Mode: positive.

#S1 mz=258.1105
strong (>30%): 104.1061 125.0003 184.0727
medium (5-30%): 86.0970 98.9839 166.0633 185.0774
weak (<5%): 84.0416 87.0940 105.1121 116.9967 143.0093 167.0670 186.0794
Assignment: Ion formula C8H21NO6P+; adduct and structure open. Class: Glycerophospholipids. RT = 0.3 min.
Peak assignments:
  184.0727 C5H15NO4P+ loss of C3H6O2
  166.0633 C5H13NO3P+ loss of C3H8O3
  143.0093 C2H8O5P+
  125.0003 C2H6O4P+
  104.1061 C5H14NO+
  98.9839 H4O4P+
  86.0970 C5H12N+

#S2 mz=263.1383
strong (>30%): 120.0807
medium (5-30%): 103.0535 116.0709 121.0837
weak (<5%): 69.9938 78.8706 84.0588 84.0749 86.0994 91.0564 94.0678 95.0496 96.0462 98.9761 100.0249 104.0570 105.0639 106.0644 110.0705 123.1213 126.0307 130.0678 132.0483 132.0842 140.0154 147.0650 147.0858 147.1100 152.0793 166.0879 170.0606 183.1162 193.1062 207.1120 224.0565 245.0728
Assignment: Ion C14H19N2O3+, likely [M+H]+ of C14H18N2O3; structure open. Class: Carboxylic acids and derivatives. RT = 1.8 min.
Peak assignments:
  120.0807 C8H10N+
  116.0709 C5H10NO2+
  103.0535 C8H7+

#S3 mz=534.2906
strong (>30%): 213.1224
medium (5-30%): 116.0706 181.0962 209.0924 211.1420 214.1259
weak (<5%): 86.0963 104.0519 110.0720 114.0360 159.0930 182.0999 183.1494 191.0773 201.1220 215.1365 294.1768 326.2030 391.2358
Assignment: Ion C26H40N5O7+, likely [M+H]+ of C26H39N5O7; structure open. RT = 1.9 min.
Peak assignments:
  326.2030 C11H28N5O6+
  213.1224 C10H17N2O3+
  209.0924 C10H13N2O3+
  183.1494 C10H19N2O+
  181.0962 C9H13N2O2+
  116.0706 C5H10NO2+

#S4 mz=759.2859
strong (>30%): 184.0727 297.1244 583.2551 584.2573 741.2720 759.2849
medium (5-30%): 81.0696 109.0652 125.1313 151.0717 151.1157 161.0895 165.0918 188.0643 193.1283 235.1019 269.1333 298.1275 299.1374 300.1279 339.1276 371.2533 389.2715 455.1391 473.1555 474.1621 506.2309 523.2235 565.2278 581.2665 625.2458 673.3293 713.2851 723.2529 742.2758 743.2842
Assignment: Level 4: C44H35FN8O4 | [M+H]+. RT = 2.4 min.
Peak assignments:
  759.2849 C44H36FN8O4+ precursor
  741.2720 C44H34FN8O3+ loss of H2O
  339.1276 C23H16FN2+
  300.1279 C9H16N8O4+•
  269.1333 C18H18FO+
  193.1283 C6H17N4O3+
  165.0918 C7H14FO3+
  125.1313 C9H17+
  81.0696 C6H9+

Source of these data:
Source: Mus musculus
Instrument: impact
Study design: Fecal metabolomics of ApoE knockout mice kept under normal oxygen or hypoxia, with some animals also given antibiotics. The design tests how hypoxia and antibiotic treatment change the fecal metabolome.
Genotype: ApoE knockout
Material: feces
Title: ApoE-Knockout Mice Hypoxia Antibiotics
Repository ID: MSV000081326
